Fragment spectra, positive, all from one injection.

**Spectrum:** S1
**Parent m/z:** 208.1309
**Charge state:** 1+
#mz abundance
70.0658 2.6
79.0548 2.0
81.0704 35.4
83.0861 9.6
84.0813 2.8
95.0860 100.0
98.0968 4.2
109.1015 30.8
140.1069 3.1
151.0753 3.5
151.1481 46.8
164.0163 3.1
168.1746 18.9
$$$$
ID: Ion C10H19NNaO2+, likely [M+Na]+ of C10H19NO2; structure open. Another ion of the same compound would help confirm this. RT 528 s.
Peak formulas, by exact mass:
81.0704: C6H9+
83.0861: C6H11+
95.0860: C7H11+
98.0968: C6H12N+
109.1015: C8H13+

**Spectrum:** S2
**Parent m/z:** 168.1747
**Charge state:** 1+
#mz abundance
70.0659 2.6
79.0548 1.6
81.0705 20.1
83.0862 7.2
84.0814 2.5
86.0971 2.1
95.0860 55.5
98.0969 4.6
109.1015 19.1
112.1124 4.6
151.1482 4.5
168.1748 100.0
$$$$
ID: The ion is C11H22N+. RT 534 s.
Peak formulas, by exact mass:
70.0659: C4H8N+
81.0705: C6H9+
83.0862: C6H11+
84.0814: C5H10N+
95.0860: C7H11+
98.0969: C6H12N+
109.1015: C8H13+
112.1124: C7H14N+
151.1482: C11H19+
168.1748: C11H22N+ precursor

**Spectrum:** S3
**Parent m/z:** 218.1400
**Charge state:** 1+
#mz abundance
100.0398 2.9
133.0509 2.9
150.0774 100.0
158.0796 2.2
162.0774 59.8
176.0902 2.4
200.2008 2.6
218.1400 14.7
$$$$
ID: The ion is C11H16N5+. RT 534 s.
Peak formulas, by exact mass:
150.0774: C6H8N5+
162.0774: C7H8N5+
218.1400: C11H16N5+ precursor

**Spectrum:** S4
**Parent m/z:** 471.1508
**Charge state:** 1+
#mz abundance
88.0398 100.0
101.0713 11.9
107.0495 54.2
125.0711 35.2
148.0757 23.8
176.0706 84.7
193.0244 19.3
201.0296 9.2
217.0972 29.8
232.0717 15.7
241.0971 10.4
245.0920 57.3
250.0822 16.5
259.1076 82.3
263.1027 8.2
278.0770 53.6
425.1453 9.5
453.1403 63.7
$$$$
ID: Ion C22H23N4O8+, likely [M+H]+ of C22H22N4O8; structure open. RT 536 s.
Peak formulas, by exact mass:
88.0398: C3H6NO2+
101.0713: C4H9N2O+
107.0495: C7H7O+
125.0711: C6H9N2O+
148.0757: C9H10NO+
176.0706: C10H10NO2+
193.0244: C8H5N2O4+
217.0972: C12H13N2O2+
232.0717: C11H10N3O3+
241.0971: C14H13N2O2+
245.0920: C13H13N2O3+
250.0822: C11H12N3O4+
259.1076: C14H15N2O3+
263.1027: C13H15N2O4+
278.0770: C12H12N3O5+
425.1453: C21H21N4O6+
453.1403: C22H21N4O7+

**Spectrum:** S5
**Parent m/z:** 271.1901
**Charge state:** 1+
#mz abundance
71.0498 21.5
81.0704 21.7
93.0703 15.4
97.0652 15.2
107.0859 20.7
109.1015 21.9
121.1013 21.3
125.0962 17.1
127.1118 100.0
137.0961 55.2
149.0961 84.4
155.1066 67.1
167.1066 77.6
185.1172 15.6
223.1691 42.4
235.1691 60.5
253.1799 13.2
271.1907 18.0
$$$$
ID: Ion C15H27O4+, likely [M+H]+ of C15H26O4; structure open. RT 536 s.
Peak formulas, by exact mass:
71.0498: C4H7O+
81.0704: C6H9+
93.0703: C7H9+
97.0652: C6H9O+
107.0859: C8H11+
109.1015: C8H13+
121.1013: C9H13+
125.0962: C8H13O+
127.1118: C8H15O+
137.0961: C9H13O+
149.0961: C10H13O+
155.1066: C9H15O2+
167.1066: C10H15O2+
185.1172: C10H17O3+
223.1691: C14H23O2+
235.1691: C15H23O2+
253.1799: C15H25O3+
271.1907: C15H27O4+ precursor

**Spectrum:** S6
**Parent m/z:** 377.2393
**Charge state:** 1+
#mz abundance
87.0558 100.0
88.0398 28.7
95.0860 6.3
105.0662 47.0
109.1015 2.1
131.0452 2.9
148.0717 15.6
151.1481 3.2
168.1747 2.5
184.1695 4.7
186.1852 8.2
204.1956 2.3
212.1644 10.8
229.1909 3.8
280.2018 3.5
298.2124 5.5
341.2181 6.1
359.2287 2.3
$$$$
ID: Ion formula probably C16H33N4O6+. Class: Carboxylic acids and derivatives. RT 537 s.
Peak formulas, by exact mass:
87.0558: C3H7N2O+
88.0398: C3H6NO2+
95.0860: C7H11+
105.0662: C3H9N2O2+
148.0717: C4H10N3O3+
184.1695: C11H22NO+
186.1852: C11H24NO+
212.1644: C12H22NO2+
298.2124: C15H28N3O3+
341.2181: C16H29N4O4+

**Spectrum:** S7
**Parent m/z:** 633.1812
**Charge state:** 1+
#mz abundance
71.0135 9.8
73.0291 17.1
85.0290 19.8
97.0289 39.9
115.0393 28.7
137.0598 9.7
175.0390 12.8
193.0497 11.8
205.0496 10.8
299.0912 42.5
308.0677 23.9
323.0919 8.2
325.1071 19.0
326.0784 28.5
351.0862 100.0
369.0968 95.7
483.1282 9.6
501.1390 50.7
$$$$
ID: The ion is C30H33O15+. RT 538 s.
Peak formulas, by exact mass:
71.0135: C3H3O2+
73.0291: C3H5O2+
85.0290: C4H5O2+
97.0289: C5H5O2+
115.0393: C5H7O3+
137.0598: C8H9O2+
175.0390: C10H7O3+
193.0497: C10H9O4+
205.0496: C11H9O4+
299.0912: C17H15O5+
308.0677: C18H12O5+•
323.0919: C19H15O5+
325.1071: C19H17O5+
326.0784: C18H14O6+•
351.0862: C20H15O6+
369.0968: C20H17O7+
483.1282: C25H23O10+
501.1390: C25H25O11+

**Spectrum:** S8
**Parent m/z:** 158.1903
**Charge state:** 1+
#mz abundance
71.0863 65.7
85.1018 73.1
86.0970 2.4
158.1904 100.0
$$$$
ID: The ion is C10H24N+. RT 538 s.
Peak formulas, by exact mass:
71.0863: C5H11+
85.1018: C6H13+
158.1904: C10H24N+ precursor

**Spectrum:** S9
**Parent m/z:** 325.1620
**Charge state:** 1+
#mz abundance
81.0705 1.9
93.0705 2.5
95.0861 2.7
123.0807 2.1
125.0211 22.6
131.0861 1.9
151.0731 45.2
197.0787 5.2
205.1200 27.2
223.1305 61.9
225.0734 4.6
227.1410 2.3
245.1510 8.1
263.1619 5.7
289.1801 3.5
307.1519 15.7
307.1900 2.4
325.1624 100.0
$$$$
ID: Ion C15H26NaO6+, likely [M+Na]+ of C15H26O6; structure open. RT 541 s.
Peak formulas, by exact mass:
93.0705: C7H9+
95.0861: C7H11+
125.0211: C4H6NaO3+
151.0731: C7H12NaO2+
197.0787: C8H14NaO4+
205.1200: C11H18NaO2+
223.1305: C11H20NaO3+
225.0734: C9H14NaO5+
245.1510: C14H22NaO2+
263.1619: C14H24NaO3+
307.1519: C15H24NaO5+
325.1624: C15H26NaO6+ precursor

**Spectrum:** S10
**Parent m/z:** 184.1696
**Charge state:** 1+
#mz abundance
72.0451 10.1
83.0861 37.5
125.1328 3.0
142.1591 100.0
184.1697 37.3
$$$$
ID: Ion C11H22NO+, likely [M+H]+ of C11H21NO; structure open. RT 541 s.
Peak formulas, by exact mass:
72.0451: C3H6NO+
83.0861: C6H11+
142.1591: C9H20N+
184.1697: C11H22NO+ precursor
Candidates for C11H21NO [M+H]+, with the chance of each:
N-non-8-enylacetamide, C=CCCCCCCCNC(C)=O, p=0.18
none of these, p=0.82

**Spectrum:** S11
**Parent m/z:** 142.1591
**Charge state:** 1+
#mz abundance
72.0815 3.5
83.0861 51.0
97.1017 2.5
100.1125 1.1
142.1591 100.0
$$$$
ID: The ion is C9H20N+. Co-elutes with S10, which gives this ion as a fragment: possibly formed in the source. RT 542 s.
Peak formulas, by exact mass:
72.0815: C4H10N+
83.0861: C6H11+
97.1017: C7H13+
142.1591: C9H20N+ precursor

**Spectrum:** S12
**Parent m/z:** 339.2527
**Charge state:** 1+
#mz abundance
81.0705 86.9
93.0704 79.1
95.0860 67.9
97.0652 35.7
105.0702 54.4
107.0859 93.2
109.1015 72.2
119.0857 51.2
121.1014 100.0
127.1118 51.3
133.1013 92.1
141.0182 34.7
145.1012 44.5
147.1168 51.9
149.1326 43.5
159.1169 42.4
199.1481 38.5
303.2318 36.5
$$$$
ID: Ion C20H35O4+, likely [M+H]+ of C20H34O4; structure open. RT 544 s.
Peak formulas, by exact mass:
81.0705: C6H9+
93.0704: C7H9+
95.0860: C7H11+
97.0652: C6H9O+
105.0702: C8H9+
107.0859: C8H11+
109.1015: C8H13+
119.0857: C9H11+
121.1014: C9H13+
127.1118: C8H15O+
133.1013: C10H13+
141.0182: C6H5O4+
145.1012: C11H13+
147.1168: C11H15+
149.1326: C11H17+
159.1169: C12H15+
303.2318: C20H31O2+

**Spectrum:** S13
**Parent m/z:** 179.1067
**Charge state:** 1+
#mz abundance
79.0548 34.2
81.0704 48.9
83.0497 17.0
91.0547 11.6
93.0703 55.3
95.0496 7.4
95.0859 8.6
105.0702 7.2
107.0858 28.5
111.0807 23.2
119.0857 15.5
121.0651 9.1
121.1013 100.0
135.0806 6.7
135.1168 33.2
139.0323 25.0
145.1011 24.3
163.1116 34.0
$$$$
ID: The ion is C11H15O2+. RT 546 s.
Peak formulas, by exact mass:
79.0548: C6H7+
81.0704: C6H9+
83.0497: C5H7O+
91.0547: C7H7+
93.0703: C7H9+
95.0496: C6H7O+
95.0859: C7H11+
105.0702: C8H9+
107.0858: C8H11+
111.0807: C7H11O+
119.0857: C9H11+
121.0651: C8H9O+
121.1013: C9H13+
135.0806: C9H11O+
135.1168: C10H15+

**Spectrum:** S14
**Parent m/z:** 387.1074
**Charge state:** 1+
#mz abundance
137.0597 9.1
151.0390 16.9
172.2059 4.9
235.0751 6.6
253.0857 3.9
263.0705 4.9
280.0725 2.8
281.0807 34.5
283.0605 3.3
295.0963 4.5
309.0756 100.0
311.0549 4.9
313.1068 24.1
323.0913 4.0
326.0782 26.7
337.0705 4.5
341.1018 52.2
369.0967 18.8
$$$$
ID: Ion C20H19O8+, likely [M+H]+ of C20H18O8; structure open. RT 546 s.
Peak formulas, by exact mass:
137.0597: C8H9O2+
151.0390: C8H7O3+
235.0751: C16H11O2+
263.0705: C17H11O3+
281.0807: C17H13O4+
295.0963: C18H15O4+
309.0756: C18H13O5+
311.0549: C17H11O6+
313.1068: C18H17O5+
323.0913: C19H15O5+
326.0782: C18H14O6+•
337.0705: C19H13O6+
341.1018: C19H17O6+
369.0967: C20H17O7+

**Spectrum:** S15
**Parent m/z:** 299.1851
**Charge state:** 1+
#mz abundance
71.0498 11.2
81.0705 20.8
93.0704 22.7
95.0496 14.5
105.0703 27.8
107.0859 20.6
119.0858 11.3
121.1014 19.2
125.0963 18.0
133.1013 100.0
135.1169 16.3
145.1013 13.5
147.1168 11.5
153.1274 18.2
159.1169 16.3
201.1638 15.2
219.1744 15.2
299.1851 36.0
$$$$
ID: The ion is C16H27O5+. RT 551 s.
Peak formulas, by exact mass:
71.0498: C4H7O+
81.0705: C6H9+
93.0704: C7H9+
95.0496: C6H7O+
105.0703: C8H9+
107.0859: C8H11+
119.0858: C9H11+
121.1014: C9H13+
125.0963: C8H13O+
133.1013: C10H13+
135.1169: C10H15+
145.1013: C11H13+
147.1168: C11H15+
153.1274: C10H17O+
159.1169: C12H15+
201.1638: C15H21+
219.1744: C15H23O+
299.1851: C16H27O5+ precursor

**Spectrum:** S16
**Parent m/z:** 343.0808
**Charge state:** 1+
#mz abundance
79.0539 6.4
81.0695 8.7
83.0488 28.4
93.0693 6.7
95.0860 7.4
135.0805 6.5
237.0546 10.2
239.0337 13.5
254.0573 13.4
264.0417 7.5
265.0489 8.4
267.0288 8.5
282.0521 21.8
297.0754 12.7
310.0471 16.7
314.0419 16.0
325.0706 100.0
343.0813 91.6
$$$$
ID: Ion C18H15O7+, likely [M+H]+ of C18H14O7; structure open. RT 553 s.
Peak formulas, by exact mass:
79.0539: C6H7+
81.0695: C6H9+
83.0488: C5H7O+
93.0693: C7H9+
237.0546: C15H9O3+
254.0573: C15H10O4+•
282.0521: C16H10O5+•
297.0754: C17H13O5+
310.0471: C17H10O6+•
314.0419: C16H10O7+•
325.0706: C18H13O6+
343.0813: C18H15O7+ precursor

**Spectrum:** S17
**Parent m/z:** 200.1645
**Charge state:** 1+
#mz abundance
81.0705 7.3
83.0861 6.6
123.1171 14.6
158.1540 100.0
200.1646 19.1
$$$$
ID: The ion is C11H22NO2+. RT 554 s.
Peak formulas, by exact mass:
81.0705: C6H9+
83.0861: C6H11+
123.1171: C9H15+
158.1540: C9H20NO+
200.1646: C11H22NO2+ precursor

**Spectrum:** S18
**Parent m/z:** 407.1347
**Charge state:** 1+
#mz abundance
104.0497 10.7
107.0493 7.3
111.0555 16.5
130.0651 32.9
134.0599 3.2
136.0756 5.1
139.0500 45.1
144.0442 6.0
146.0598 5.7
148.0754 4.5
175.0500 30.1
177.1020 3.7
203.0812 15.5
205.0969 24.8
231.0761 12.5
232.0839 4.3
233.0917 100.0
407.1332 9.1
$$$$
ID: Ion C21H19N4O5+, likely [M+H]+ of C21H18N4O5; structure open. RT 555 s.
Peak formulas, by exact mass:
104.0497: C7H6N+
107.0493: C7H7O+
111.0555: C5H7N2O+
130.0651: C9H8N+
136.0756: C8H10NO+
139.0500: C6H7N2O2+
144.0442: C9H6NO+
146.0598: C9H8NO+
148.0754: C9H10NO+
175.0500: C9H7N2O2+
203.0812: C11H11N2O2+
205.0969: C11H13N2O2+
231.0761: C12H11N2O3+
233.0917: C12H13N2O3+
407.1332: C21H19N4O5+ precursor

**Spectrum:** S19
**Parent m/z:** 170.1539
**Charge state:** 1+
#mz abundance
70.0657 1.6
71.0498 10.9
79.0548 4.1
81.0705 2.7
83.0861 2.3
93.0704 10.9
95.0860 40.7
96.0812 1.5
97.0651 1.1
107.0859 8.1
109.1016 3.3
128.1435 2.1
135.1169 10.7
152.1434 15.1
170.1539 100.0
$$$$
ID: The ion is C10H20NO+. RT 561 s.
Peak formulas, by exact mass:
71.0498: C4H7O+
79.0548: C6H7+
81.0705: C6H9+
83.0861: C6H11+
93.0704: C7H9+
95.0860: C7H11+
107.0859: C8H11+
109.1016: C8H13+
135.1169: C10H15+
152.1434: C10H18N+
170.1539: C10H20NO+ precursor

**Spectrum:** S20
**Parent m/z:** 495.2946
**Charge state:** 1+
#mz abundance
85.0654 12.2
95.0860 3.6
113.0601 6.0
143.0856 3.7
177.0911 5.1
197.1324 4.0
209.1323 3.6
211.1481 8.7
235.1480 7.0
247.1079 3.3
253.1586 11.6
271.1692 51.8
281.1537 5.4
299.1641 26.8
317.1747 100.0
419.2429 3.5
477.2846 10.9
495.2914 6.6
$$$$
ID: The ion is C27H43O8+. RT 562 s.
Peak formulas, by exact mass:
85.0654: C5H9O+
113.0601: C6H9O2+
177.0911: C11H13O2+
197.1324: C15H17+
211.1481: C16H19+
235.1480: C18H19+
253.1586: C18H21O+
271.1692: C18H23O2+
317.1747: C19H25O4+
477.2846: C27H41O7+
495.2914: C27H43O8+ precursor

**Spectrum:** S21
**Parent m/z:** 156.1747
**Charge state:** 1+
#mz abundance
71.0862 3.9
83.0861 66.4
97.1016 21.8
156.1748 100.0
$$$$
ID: The ion is C10H22N+. RT 563 s.
Peak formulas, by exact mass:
71.0862: C5H11+
83.0861: C6H11+
97.1016: C7H13+
156.1748: C10H22N+ precursor

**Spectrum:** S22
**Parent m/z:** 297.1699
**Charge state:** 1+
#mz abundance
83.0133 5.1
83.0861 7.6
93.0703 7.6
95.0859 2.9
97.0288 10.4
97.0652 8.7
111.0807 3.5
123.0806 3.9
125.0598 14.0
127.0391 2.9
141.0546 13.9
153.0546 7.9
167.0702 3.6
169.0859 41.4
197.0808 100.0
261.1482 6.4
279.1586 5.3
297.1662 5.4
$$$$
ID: Ion C16H25O5+, likely [M+H]+ of C16H24O5; structure open. RT 565 s.
Peak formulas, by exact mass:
83.0133: C4H3O2+
83.0861: C6H11+
93.0703: C7H9+
97.0288: C5H5O2+
97.0652: C6H9O+
125.0598: C7H9O2+
141.0546: C7H9O3+
153.0546: C8H9O3+
169.0859: C9H13O3+
197.0808: C10H13O4+
261.1482: C16H21O3+
279.1586: C16H23O4+

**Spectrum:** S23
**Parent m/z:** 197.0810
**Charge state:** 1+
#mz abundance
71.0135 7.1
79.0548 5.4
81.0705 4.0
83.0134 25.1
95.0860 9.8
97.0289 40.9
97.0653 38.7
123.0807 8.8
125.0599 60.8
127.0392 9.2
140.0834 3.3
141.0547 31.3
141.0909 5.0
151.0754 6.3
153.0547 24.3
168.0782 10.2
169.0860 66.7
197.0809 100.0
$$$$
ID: The ion is C10H13O4+. RT 565 s.
Peak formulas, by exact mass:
71.0135: C3H3O2+
79.0548: C6H7+
81.0705: C6H9+
83.0134: C4H3O2+
95.0860: C7H11+
97.0289: C5H5O2+
97.0653: C6H9O+
123.0807: C8H11O+
125.0599: C7H9O2+
127.0392: C6H7O3+
141.0547: C7H9O3+
141.0909: C8H13O2+
151.0754: C9H11O2+
153.0547: C8H9O3+
168.0782: C9H12O3+•
169.0860: C9H13O3+
197.0809: C10H13O4+ precursor

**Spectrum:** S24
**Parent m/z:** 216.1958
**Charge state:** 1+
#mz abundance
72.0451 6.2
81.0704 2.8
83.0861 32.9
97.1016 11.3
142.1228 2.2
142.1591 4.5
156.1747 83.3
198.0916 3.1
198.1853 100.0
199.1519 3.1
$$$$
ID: Level 3: related to the [M+H]+ ion of N-(10-hydroxy-10-methylundecyl)acetamide, CC(=O)NCCCCCCCCCC(C)(C)O, with -C2H4 (-28.0313 Da). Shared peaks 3, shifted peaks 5. Likely C12H25NO2, observed as [M+H]+. The formula is firmer than the structure. RT 566 s.
Peak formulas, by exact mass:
72.0451: C3H6NO+
83.0861: C6H11+
97.1016: C7H13+
142.1228: C8H16NO+
156.1747: C10H22N+
198.1853: C12H24NO+

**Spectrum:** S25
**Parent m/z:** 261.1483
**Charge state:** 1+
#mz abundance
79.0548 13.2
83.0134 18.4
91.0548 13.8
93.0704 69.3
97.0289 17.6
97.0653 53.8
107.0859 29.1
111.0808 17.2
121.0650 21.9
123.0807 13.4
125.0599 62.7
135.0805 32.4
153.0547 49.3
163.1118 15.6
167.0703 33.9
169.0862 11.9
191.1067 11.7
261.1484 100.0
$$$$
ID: The ion is C16H21O3+. RT 566 s.
Peak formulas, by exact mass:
79.0548: C6H7+
83.0134: C4H3O2+
91.0548: C7H7+
93.0704: C7H9+
97.0289: C5H5O2+
97.0653: C6H9O+
107.0859: C8H11+
111.0808: C7H11O+
121.0650: C8H9O+
123.0807: C8H11O+
125.0599: C7H9O2+
135.0805: C9H11O+
153.0547: C8H9O3+
163.1118: C11H15O+
167.0703: C9H11O3+
169.0862: C9H13O3+
191.1067: C12H15O2+
261.1484: C16H21O3+ precursor

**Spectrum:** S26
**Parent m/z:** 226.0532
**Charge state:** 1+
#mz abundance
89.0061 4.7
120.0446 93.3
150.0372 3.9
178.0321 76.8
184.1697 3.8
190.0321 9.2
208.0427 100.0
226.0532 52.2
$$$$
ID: Ion C10H12NO3S+, likely [M+H]+ of C10H11NO3S; structure open. RT 566 s.
Peak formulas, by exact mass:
89.0061: C3H5OS+
120.0446: C7H6NO+
178.0321: C9H8NOS+
190.0321: C10H8NOS+
208.0427: C10H10NO2S+
226.0532: C10H12NO3S+ precursor
Candidates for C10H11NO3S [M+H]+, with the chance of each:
OCC1N=C(c2ccccc2O)SC1O (in silico), p=0.05
Oc1ccccc1C1=NC(C(O)O)CS1 (in silico), p=0.04
OCC1(O)CSC(c2ccccc2O)=N1 (in silico), p=0.03
none of these, p=0.88

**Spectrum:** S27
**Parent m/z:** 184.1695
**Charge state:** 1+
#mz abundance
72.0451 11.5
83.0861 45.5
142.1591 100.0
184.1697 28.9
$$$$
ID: Ion C11H22NO+, likely [M+H]+ of C11H21NO; structure open. RT 566 s.
Peak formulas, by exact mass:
72.0451: C3H6NO+
83.0861: C6H11+
142.1591: C9H20N+
184.1697: C11H22NO+ precursor
Candidates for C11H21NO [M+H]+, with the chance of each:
N-non-8-enylacetamide, C=CCCCCCCCNC(C)=O, p=0.18
none of these, p=0.82

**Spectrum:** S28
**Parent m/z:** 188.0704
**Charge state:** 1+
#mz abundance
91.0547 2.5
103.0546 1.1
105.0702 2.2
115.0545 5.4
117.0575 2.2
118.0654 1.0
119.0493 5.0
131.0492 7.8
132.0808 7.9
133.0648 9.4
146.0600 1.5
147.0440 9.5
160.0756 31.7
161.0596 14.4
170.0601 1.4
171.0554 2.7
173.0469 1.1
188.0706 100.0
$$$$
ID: The ion is C11H10NO2+. RT 567 s.
Peak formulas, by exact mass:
91.0547: C7H7+
105.0702: C8H9+
115.0545: C9H7+
119.0493: C8H7O+
131.0492: C9H7O+
132.0808: C9H10N+
133.0648: C9H9O+
146.0600: C9H8NO+
147.0440: C9H7O2+
160.0756: C10H10NO+
161.0596: C10H9O2+
170.0601: C11H8NO+
188.0706: C11H10NO2+ precursor

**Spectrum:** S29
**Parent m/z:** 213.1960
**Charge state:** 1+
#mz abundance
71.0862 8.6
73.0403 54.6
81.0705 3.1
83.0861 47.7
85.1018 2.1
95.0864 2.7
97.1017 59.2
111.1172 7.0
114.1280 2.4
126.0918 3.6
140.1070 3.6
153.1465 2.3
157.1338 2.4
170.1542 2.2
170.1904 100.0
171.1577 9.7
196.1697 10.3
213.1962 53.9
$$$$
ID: Ion C12H25N2O+, likely [M+H]+ of C12H24N2O; structure open. RT 570 s.
Peak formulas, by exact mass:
71.0862: C5H11+
73.0403: C2H5N2O+
83.0861: C6H11+
97.1017: C7H13+
111.1172: C8H15+
170.1904: C11H24N+
196.1697: C12H22NO+
213.1962: C12H25N2O+ precursor
Candidates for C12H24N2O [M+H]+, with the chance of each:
C=CCCCCCCCCCNC(N)=O (in silico), p=0.17
none of these, p=0.83

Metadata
Organism or sample type: Streptomyces scabies
Mass spectrometer: Q Exactive
This injection: extract: methanol; medium: OBA; genotype: wild type
Data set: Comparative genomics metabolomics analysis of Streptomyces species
